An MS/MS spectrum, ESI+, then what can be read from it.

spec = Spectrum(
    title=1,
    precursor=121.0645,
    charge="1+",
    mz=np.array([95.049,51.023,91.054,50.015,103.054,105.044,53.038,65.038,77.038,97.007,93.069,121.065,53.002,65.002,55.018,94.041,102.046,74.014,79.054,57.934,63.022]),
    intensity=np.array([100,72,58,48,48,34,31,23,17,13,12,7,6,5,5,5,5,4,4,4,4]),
    assignment=["C6H7O+ (C2H2 lost)","C4H3+ (C4H6O lost)","C7H7+ (CH2O lost)","C4H2+•","C8H7+ (H2O lost)","","C4H5+ (C4H4O lost)","C5H5+ (C3H4O lost)","C6H5+ (C2H4O lost)","","C7H9+ (CO lost)","precursor","C3HO+ (C5H8 lost)","C4HO+ (C4H8 lost)","C3H3O+ (C5H6 lost)","","","","C6H7+ (C2H2O lost)","",""]
)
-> Composition C8H9O+; not identified further. Estimated probability 1.00.
